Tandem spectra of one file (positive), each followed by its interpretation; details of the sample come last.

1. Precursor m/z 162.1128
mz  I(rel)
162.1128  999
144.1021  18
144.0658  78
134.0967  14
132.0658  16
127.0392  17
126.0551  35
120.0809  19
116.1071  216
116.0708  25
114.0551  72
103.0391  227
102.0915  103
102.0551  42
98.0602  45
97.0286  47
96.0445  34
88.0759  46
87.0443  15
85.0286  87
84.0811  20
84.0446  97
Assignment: The ion is C7H16NO3+. Elutes at 23 s.
Fragment ions: 84.0446 C4H6NO+ (loss of C3H10O2) | 84.0811 C5H10N+ (loss of C2H6O3) | 85.0286 C4H5O2+ (loss of C3H11NO) | 87.0443 C4H7O2+ (loss of C3H9NO) | 88.0759 C4H10NO+ (loss of C3H6O2) | 96.0445 C5H6NO+ (loss of C2H10O2) | 98.0602 C5H8NO+ (loss of C2H8O2) | 102.0551 C4H8NO2+ (loss of C3H8O) | 102.0915 C5H12NO+ (loss of C2H4O2) | 103.0391 C4H7O3+ (loss of C3H9N) | 114.0551 C5H8NO2+ (loss of C2H8O) | 116.0708 C5H10NO2+ (loss of C2H6O) | 116.1071 C6H14NO+ (loss of CH2O2) | 132.0658 C5H10NO3+ (loss of C2H6) | 144.1021 C7H14NO2+ (loss of H2O) | 162.1128 C7H16NO3+ (precursor)

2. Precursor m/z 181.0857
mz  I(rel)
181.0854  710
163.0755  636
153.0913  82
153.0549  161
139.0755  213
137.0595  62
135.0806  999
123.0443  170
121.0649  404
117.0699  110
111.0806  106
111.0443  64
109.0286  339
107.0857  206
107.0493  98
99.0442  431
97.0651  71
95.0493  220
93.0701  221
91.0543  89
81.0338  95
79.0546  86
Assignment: The ion is C10H13O3+. Elutes at 38 s.
Fragment ions: 79.0546 C6H7+ | 81.0338 C5H5O+ | 91.0543 C7H7+ (loss of C3H6O3) | 93.0701 C7H9+ (loss of C3H4O3) | 95.0493 C6H7O+ (loss of C4H6O2) | 97.0651 C6H9O+ (loss of C4H4O2) | 99.0442 C5H7O2+ (loss of C5H6O) | 107.0493 C7H7O+ (loss of C3H6O2) | 107.0857 C8H11+ (loss of C2H2O3) | 109.0286 C6H5O2+ (loss of C4H8O) | 111.0443 C6H7O2+ (loss of C4H6O) | 111.0806 C7H11O+ (loss of C3H2O2) | 117.0699 C9H9+ (loss of CH2O2 + H2O) | 121.0649 C8H9O+ (loss of C2H4O2) | 123.0443 C7H7O2+ (loss of C3H6O) | 137.0595 C8H9O2+ (loss of C2H4O) | 139.0755 C8H11O2+ (loss of C2H2O) | 153.0549 C8H9O3+ (loss of C2H4) | 153.0913 C9H13O2+ (loss of CO) | 163.0755 C10H11O2+ (loss of H2O) | 181.0854 C10H13O3+ (precursor)

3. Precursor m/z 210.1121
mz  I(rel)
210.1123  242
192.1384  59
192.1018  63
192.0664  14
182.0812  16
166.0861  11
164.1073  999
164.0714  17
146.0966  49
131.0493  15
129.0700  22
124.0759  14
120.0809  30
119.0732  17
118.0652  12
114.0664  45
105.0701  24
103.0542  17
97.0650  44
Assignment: The ion is C11H16NO3+. Elutes at 32 s.
Fragment ions: 97.0650 C6H9O+ | 146.0966 C10H12N+ (loss of CH2O2 + H2O) | 164.1073 C10H14NO+ (loss of CH2O2) | 192.1018 C11H14NO2+ (loss of H2O) | 210.1123 C11H16NO3+ (precursor)

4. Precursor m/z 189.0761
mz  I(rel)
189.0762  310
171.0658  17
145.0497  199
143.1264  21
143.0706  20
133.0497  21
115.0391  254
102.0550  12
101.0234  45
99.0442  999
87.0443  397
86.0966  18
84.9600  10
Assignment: The ion is C8H13O5+. Elutes at 29 s.
Fragment ions: 87.0443 C4H7O2+ | 99.0442 C5H7O2+ (loss of C3H6O3) | 101.0234 C4H5O3+ (loss of C4H8O2) | 115.0391 C5H7O3+ (loss of C3H6O2) | 145.0497 C6H9O4+ (loss of C2H4O) | 189.0762 C8H13O5+ (precursor)

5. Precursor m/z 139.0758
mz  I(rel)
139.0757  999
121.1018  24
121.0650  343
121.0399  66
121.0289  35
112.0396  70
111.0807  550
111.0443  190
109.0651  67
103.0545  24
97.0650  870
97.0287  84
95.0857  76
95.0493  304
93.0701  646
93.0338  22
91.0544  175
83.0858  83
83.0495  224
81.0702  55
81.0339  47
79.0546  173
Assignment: The ion is C8H11O2+. Elutes at 32 s.
Fragment ions: 79.0546 C6H7+ (loss of C2H4O2) | 81.0339 C5H5O+ (loss of C3H6O) | 81.0702 C6H9+ (loss of C2H2O2) | 83.0495 C5H7O+ (loss of C3H4O) | 83.0858 C6H11+ (loss of C2O2) | 91.0544 C7H7+ (loss of CH4O2) | 93.0701 C7H9+ (loss of CH2O2) | 95.0493 C6H7O+ (loss of C2H4O) | 95.0857 C7H11+ (loss of CO2) | 97.0287 C5H5O2+ (loss of C3H6) | 97.0650 C6H9O+ (loss of C2H2O) | 109.0651 C7H9O+ (loss of CH2O) | 111.0443 C6H7O2+ (loss of C2H4) | 111.0807 C7H11O+ (loss of CO) | 121.0650 C8H9O+ (loss of H2O) | 139.0757 C8H11O2+ (precursor)

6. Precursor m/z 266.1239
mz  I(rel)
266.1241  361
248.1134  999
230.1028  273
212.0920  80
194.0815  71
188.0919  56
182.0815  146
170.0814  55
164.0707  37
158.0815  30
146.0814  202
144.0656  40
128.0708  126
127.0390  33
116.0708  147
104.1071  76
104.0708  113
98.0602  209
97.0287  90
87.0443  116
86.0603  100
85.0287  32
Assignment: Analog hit: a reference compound | O=CC(NCC(O)CO)C(O)C(O)C(O)CO | [M+H]+ | delta +12.0000 | +C. Likely C10H19NO7, observed as [M+H]+. Treat the relationship as a lead only. Elutes at 22 s.
Fragment ions: 85.0287 C4H5O2+ | 86.0603 C4H8NO+ | 97.0287 C5H5O2+ | 98.0602 C5H8NO+ | 104.0708 C4H10NO2+ | 116.0708 C5H10NO2+ | 127.0390 C6H7O3+ | 128.0708 C6H10NO2+ | 144.0656 C6H10NO3+ | 146.0814 C6H12NO3+ | 158.0815 C7H12NO3+ | 164.0707 C9H10NO2+ | 170.0814 C8H12NO3+ (loss of C2H8O4) | 182.0815 C9H12NO3+ (loss of CH8O4) | 188.0919 C8H14NO4+ (loss of C2H6O3) | 194.0815 C10H12NO3+ (loss of H8O4) | 212.0920 C10H14NO4+ (loss of 3 H2O) | 230.1028 C10H16NO5+ (loss of 2 H2O) | 248.1134 C10H18NO6+ (loss of H2O) | 266.1241 C10H20NO7+ (precursor)

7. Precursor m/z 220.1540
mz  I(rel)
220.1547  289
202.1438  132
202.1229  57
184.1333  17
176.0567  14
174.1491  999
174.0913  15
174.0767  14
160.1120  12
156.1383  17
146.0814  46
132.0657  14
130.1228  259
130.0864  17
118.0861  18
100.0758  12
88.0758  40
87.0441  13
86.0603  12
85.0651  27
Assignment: Ion C10H22NO4+, likely [M+H]+ of C10H21NO4; structure open. Elutes at 29 s.
Fragment ions: 130.1228 C7H16NO+ (loss of C3H6O3) | 146.0814 C6H12NO3+ (loss of C4H10O) | 174.1491 C9H20NO2+ (loss of CH2O2) | 202.1438 C10H20NO3+ (loss of H2O) | 220.1547 C10H22NO4+ (precursor)

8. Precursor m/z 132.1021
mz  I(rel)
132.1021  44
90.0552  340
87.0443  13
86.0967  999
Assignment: Ion C6H14NO2+, likely [M+H]+ of C6H13NO2; structure open. Class: Carboxylic acids and derivatives. Elutes at 24 s.
Chance of each structure for C6H13NO2 [M+H]+: 2-(propan-2-ylamino)propanoic acid, CC(C)NC(C)C(=O)O 0.14 | 2-(propylamino)propanoic acid, CCCNC(C)C(=O)O 0.04 | Isoleucine, CCC(C)C(N)C(=O)O 0.03 | none of these 0.79
Fragment ions: 86.0967 C5H12N+ (loss of CH2O2) | 90.0552 C3H8NO2+ (loss of C3H6) | 132.1021 C6H14NO2+ (precursor)

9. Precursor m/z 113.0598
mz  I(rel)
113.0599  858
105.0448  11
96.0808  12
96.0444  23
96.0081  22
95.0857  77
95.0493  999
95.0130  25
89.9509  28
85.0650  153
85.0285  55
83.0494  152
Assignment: The ion is C6H9O2+. Elutes at 36 s.
Fragment ions: 83.0494 C5H7O+ (loss of CH2O) | 85.0285 C4H5O2+ (loss of C2H4) | 85.0650 C5H9O+ (loss of CO) | 95.0493 C6H7O+ (loss of H2O) | 113.0599 C6H9O2+ (precursor)

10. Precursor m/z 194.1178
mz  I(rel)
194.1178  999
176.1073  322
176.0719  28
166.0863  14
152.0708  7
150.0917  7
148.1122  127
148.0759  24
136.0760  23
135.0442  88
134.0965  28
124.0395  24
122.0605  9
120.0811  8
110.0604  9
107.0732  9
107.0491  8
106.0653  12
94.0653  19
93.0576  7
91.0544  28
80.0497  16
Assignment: The ion is C11H16NO2+. Elutes at 39 s.
Fragment ions: 80.0497 C5H6N+ | 91.0544 C7H7+ | 94.0653 C6H8N+ | 124.0395 C6H6NO2+ (loss of C5H10) | 134.0965 C9H12N+ (loss of C2H4O2) | 135.0442 C8H7O2+ (loss of C3H9N) | 136.0760 C8H10NO+ (loss of C3H6O) | 148.0759 C9H10NO+ (loss of C2H6O) | 148.1122 C10H14N+ (loss of CH2O2) | 166.0863 C9H12NO2+ (loss of C2H4) | 176.1073 C11H14NO+ (loss of H2O) | 194.1178 C11H16NO2+ (precursor)

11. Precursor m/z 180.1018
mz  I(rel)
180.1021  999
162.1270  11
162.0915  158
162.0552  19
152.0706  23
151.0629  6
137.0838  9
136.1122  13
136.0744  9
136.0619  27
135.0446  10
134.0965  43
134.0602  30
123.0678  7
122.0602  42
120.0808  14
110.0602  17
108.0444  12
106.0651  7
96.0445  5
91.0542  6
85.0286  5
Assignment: Ion C10H14NO2+, likely [M+H]+ of C10H13NO2; structure open. Elutes at 34 s.
Chance of each structure for C10H13NO2 [M+H]+: Maltoxazine, O=C1CCC2=C1N1CCCC1OC2 0.06 | CC(O)=C1CC(=O)C2=C1CCCN2 0.04 | none of these 0.90
Fragment ions: 106.0651 C7H8N+ (loss of C3H6O2) | 108.0444 C6H6NO+ (loss of C4H8O) | 110.0602 C6H8NO+ (loss of C4H6O) | 120.0808 C8H10N+ (loss of C2H4O2) | 122.0602 C7H8NO+ (loss of C3H6O) | 134.0602 C8H8NO+ (loss of C2H6O) | 134.0965 C9H12N+ (loss of CH2O2) | 135.0446 C8H7O2+ (loss of C2H7N) | 136.1122 C9H14N+ (loss of CO2) | 152.0706 C8H10NO2+ (loss of C2H4) | 162.0915 C10H12NO+ (loss of H2O) | 180.1021 C10H14NO2+ (precursor)

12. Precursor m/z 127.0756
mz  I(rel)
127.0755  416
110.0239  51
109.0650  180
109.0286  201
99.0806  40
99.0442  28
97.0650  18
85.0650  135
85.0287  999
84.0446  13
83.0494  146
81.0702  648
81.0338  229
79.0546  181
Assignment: The ion is C7H11O2+. Elutes at 33 s.
Fragment ions: 79.0546 C6H7+ (loss of CH4O2) | 81.0338 C5H5O+ (loss of C2H6O) | 81.0702 C6H9+ (loss of CH2O2) | 83.0494 C5H7O+ (loss of C2H4O) | 85.0287 C4H5O2+ (loss of C3H6) | 85.0650 C5H9O+ (loss of C2H2O) | 109.0650 C7H9O+ (loss of H2O) | 127.0755 C7H11O2+ (precursor)

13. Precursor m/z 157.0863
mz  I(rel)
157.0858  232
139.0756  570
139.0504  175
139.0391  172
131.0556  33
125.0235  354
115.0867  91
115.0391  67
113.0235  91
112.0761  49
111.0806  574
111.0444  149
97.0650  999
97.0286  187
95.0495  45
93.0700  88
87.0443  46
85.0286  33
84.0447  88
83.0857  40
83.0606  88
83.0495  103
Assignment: The ion is C8H13O3+. Elutes at 27 s.
Fragment ions: 83.0495 C5H7O+ (loss of C3H6O2) | 83.0857 C6H11+ (loss of C2H2O3) | 87.0443 C4H7O2+ (loss of C4H6O) | 93.0700 C7H9+ (loss of CH2O2 + H2O) | 95.0495 C6H7O+ (loss of C2H6O2) | 97.0286 C5H5O2+ (loss of C3H8O) | 97.0650 C6H9O+ (loss of C2H4O2) | 111.0444 C6H7O2+ (loss of C2H6O) | 111.0806 C7H11O+ (loss of CH2O2) | 113.0235 C5H5O3+ (loss of C3H8) | 115.0391 C5H7O3+ (loss of C3H6) | 139.0756 C8H11O2+ (loss of H2O) | 157.0858 C8H13O3+ (precursor)

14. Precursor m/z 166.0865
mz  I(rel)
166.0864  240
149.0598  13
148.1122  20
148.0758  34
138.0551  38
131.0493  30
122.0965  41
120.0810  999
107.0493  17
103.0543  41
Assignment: [M+H]+, C9H11NO2, NC(Cc1ccccc1)C(=O)O, Phenylalanine [level 2]. Elutes at 30 s.
Fragment ions: 103.0543 C8H7+ (loss of CH5NO2) | 107.0493 C7H7O+ (loss of C2H5NO) | 120.0810 C8H10N+ (loss of CH2O2) | 131.0493 C9H7O+ (loss of H2O + NH3) | 149.0598 C9H9O2+ (loss of NH3) | 166.0864 C9H12NO2+ (precursor)

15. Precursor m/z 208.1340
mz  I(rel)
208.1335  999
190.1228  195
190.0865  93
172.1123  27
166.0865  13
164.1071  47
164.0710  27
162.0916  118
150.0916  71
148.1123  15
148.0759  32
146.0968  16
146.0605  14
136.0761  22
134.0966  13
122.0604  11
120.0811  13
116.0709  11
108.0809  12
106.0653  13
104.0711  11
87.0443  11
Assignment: The ion is C12H18NO2+. Elutes at 26 s.
Fragment ions: 87.0443 C4H7O2+ | 104.0711 C4H10NO2+ | 106.0653 C7H8N+ | 108.0809 C7H10N+ | 116.0709 C5H10NO2+ (loss of C7H8) | 120.0811 C8H10N+ (loss of C4H8O2) | 122.0604 C7H8NO+ (loss of C5H10O) | 134.0966 C9H12N+ (loss of C3H6O2) | 136.0761 C8H10NO+ (loss of C4H8O) | 146.0605 C9H8NO+ (loss of C3H10O) | 146.0968 C10H12N+ (loss of C2H6O2) | 148.0759 C9H10NO+ (loss of C3H8O) | 148.1123 C10H14N+ (loss of C2H4O2) | 150.0916 C9H12NO+ (loss of C3H6O) | 162.0916 C10H12NO+ (loss of C2H6O) | 164.0710 C9H10NO2+ (loss of C3H8) | 164.1071 C10H14NO+ (loss of C2H4O) | 166.0865 C9H12NO2+ (loss of C3H6) | 172.1123 C12H14N+ (loss of 2 H2O) | 190.1228 C12H16NO+ (loss of H2O) | 208.1335 C12H18NO2+ (precursor)

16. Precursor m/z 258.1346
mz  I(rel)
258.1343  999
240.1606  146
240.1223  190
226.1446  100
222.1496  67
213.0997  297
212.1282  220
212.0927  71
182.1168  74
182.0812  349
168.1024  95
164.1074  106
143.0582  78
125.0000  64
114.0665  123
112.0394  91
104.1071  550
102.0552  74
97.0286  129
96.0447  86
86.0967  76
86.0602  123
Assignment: The ion is C12H20NO5+. Elutes at 26 s.
Fragment ions: 86.0602 C4H8NO+ | 86.0967 C5H12N+ | 96.0447 C5H6NO+ | 97.0286 C5H5O2+ | 102.0552 C4H8NO2+ | 104.1071 C5H14NO+ | 112.0394 C5H6NO2+ | 164.1074 C10H14NO+ (loss of C2H6O4) | 168.1024 C9H14NO2+ (loss of C3H6O3) | 182.0812 C9H12NO3+ (loss of C3H8O2) | 212.0927 C10H14NO4+ (loss of C2H6O) | 212.1282 C11H18NO3+ (loss of CH2O2) | 213.0997 C10H15NO4+• | 240.1223 C12H18NO4+ (loss of H2O) | 258.1343 C12H20NO5+ (precursor)

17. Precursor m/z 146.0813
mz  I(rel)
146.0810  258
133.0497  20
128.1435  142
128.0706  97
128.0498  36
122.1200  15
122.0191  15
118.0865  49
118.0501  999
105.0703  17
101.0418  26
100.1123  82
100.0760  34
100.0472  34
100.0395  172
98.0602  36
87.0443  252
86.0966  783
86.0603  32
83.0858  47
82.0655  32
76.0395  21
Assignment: The ion is C6H12NO3+. Elutes at 37 s.
Fragment ions: 87.0443 C4H7O2+ (loss of C2H5NO) | 100.0395 C4H6NO2+ (loss of C2H6O) | 118.0501 C4H8NO3+ (loss of C2H4) | 118.0865 C5H12NO2+ (loss of CO) | 128.0706 C6H10NO2+ (loss of H2O) | 146.0810 C6H12NO3+ (precursor)

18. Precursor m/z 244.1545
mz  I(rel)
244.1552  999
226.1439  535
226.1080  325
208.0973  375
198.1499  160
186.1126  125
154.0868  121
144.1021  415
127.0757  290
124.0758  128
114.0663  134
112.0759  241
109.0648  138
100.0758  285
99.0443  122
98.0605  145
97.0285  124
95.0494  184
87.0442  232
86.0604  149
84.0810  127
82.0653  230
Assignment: The ion is C12H22NO4+. Elutes at 32 s.
Fragment ions: 82.0653 C5H8N+ | 84.0810 C5H10N+ | 86.0604 C4H8NO+ | 87.0442 C4H7O2+ | 95.0494 C6H7O+ | 97.0285 C5H5O2+ | 98.0605 C5H8NO+ | 99.0443 C5H7O2+ | 100.0758 C5H10NO+ | 109.0648 C7H9O+ | 112.0759 C6H10NO+ | 124.0758 C7H10NO+ | 127.0757 C7H11O2+ | 144.1021 C7H14NO2+ | 154.0868 C8H12NO2+ (loss of C4H10O2) | 186.1126 C9H16NO3+ (loss of C3H6O) | 198.1499 C11H20NO2+ (loss of CH2O2) | 226.1439 C12H20NO3+ (loss of H2O) | 244.1552 C12H22NO4+ (precursor)

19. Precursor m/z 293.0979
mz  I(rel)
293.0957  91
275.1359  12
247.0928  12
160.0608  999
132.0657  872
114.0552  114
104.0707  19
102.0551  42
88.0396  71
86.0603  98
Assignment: EDTA, C10H16N2O8, [M+H]+, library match (level 2). SMILES O=C(O)CN(CCN(CC(=O)O)CC(=O)O)CC(=O)O. Elutes at 30 s.
Fragment ions: 86.0603 C4H8NO+ | 88.0396 C3H6NO2+ | 102.0551 C4H8NO2+ | 104.0707 C4H10NO2+ | 114.0552 C5H8NO2+ | 132.0657 C5H10NO3+ | 160.0608 C6H10NO4+ (*CCN(CC(=O)O)CC(=O)O) | 247.0928 C9H15N2O6+ (loss of CH2O2) | 293.0957 C10H17N2O8+ (precursor)

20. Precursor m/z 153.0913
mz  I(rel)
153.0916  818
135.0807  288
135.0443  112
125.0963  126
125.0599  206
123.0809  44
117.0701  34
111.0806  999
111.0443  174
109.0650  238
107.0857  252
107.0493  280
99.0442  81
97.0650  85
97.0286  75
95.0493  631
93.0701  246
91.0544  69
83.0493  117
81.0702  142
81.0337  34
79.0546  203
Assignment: The ion is C9H13O2+. Elutes at 36 s.
Fragment ions: 79.0546 C6H7+ (loss of C3H6O2) | 81.0702 C6H9+ (loss of C3H4O2) | 83.0493 C5H7O+ (loss of C4H6O) | 91.0544 C7H7+ (loss of C2H6O2) | 93.0701 C7H9+ (loss of C2H4O2) | 95.0493 C6H7O+ (loss of C3H6O) | 97.0286 C5H5O2+ (loss of C4H8) | 97.0650 C6H9O+ (loss of C3H4O) | 99.0442 C5H7O2+ (loss of C4H6) | 107.0493 C7H7O+ (loss of C2H6O) | 107.0857 C8H11+ (loss of CH2O2) | 109.0650 C7H9O+ (loss of C2H4O) | 111.0443 C6H7O2+ (loss of C3H6) | 111.0806 C7H11O+ (loss of C2H2O) | 125.0599 C7H9O2+ (loss of C2H4) | 153.0916 C9H13O2+ (precursor)

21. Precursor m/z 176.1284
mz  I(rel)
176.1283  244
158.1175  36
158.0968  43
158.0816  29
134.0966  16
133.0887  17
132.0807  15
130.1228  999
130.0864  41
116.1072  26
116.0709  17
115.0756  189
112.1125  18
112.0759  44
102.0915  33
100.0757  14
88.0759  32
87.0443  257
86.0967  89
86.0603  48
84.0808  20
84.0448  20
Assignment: Ion C8H18NO3+, likely [M+H]+ of C8H17NO3; structure open. Elutes at 28 s.
Chance of each structure for C8H17NO3 [M+H]+: 2-(2-hydroxyethylamino)-4-methylpentanoic acid, CC(C)CC(NCCO)C(=O)O 0.30 | CCC(C)C(NCCO)C(=O)O (in silico) 0.07 | none of these 0.63
Fragment ions: 86.0603 C4H8NO+ (loss of C4H10O2) | 86.0967 C5H12N+ (loss of C3H6O3) | 87.0443 C4H7O2+ (loss of C4H11NO) | 112.0759 C6H10NO+ (loss of C2H8O2) | 115.0756 C6H11O2+ (loss of C2H7NO) | 130.0864 C6H12NO2+ (loss of C2H6O) | 130.1228 C7H16NO+ (loss of CH2O2) | 176.1283 C8H18NO3+ (precursor)

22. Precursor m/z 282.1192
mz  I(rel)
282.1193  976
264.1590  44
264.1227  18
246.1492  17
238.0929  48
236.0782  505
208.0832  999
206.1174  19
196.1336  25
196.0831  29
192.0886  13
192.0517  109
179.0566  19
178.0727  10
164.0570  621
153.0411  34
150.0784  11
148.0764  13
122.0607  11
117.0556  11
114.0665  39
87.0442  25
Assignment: Ion C11H16N5O4+, likely [M+H]+ of C11H15N5O4; structure open. Class: Imidazopyrimidines. Elutes at 38 s.
Fragment ions: 164.0570 C6H6N5O+ | 192.0517 C7H6N5O2+ (loss of C4H10O2) | 208.0832 C8H10N5O2+ (loss of C3H6O2) | 236.0782 C9H10N5O3+ (loss of C2H6O) | 238.0929 C9H12N5O3+ (loss of C2H4O) | 282.1193 C11H16N5O4+ (precursor)

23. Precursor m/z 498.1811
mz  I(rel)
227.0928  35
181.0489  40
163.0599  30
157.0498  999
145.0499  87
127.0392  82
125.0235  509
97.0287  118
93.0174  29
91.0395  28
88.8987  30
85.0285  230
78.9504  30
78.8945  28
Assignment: Ion C19H32NO14+, likely [M+NH4]+ of C19H28O14; structure open. Elutes at 28 s.
Chance of each structure for C19H28O14 [M+NH4]+: COc1cc(OC2OC(COC3OC(CO)C(O)C(O)C3O)C(O)C(O)C2O)cc(O)c1O (in silico) 0.09 | COc1c(O)cc(OC2OC(COC3OC(CO)C(O)C(O)C3O)C(O)C(O)C2O)cc1O (in silico) 0.04 | none of these 0.87
Fragment ions: 85.0285 C4H5O2+ | 97.0287 C5H5O2+ | 125.0235 C6H5O3+ | 127.0392 C6H7O3+ | 145.0499 C6H9O4+ | 157.0498 C7H9O4+

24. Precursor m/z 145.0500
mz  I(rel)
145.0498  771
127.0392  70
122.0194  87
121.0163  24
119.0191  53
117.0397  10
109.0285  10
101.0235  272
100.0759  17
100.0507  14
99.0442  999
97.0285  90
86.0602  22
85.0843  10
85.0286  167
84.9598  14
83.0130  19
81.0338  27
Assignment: The ion is C6H9O4+. Elutes at 25 s.
Fragment ions: 85.0286 C4H5O2+ (loss of C2H4O2) | 97.0285 C5H5O2+ (loss of CH4O2) | 99.0442 C5H7O2+ (loss of CH2O2) | 101.0235 C4H5O3+ (loss of C2H4O) | 127.0392 C6H7O3+ (loss of H2O) | 145.0498 C6H9O4+ (precursor)

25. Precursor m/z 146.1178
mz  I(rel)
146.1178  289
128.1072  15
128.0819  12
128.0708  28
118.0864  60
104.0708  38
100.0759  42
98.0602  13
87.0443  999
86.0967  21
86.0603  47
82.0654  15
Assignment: The ion is C7H16NO2+. Elutes at 20 s.
Fragment ions: 86.0603 C4H8NO+ (loss of C3H8O) | 87.0443 C4H7O2+ (loss of C3H9N) | 100.0759 C5H10NO+ (loss of C2H6O) | 118.0864 C5H12NO2+ (loss of C2H4) | 146.1178 C7H16NO2+ (precursor)

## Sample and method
Study organism: Homo sapiens
MS platform: Q Exactive
Setting: house
Extract: ethanol
Material: surface swab
Project: Homechem LCMS data
Repository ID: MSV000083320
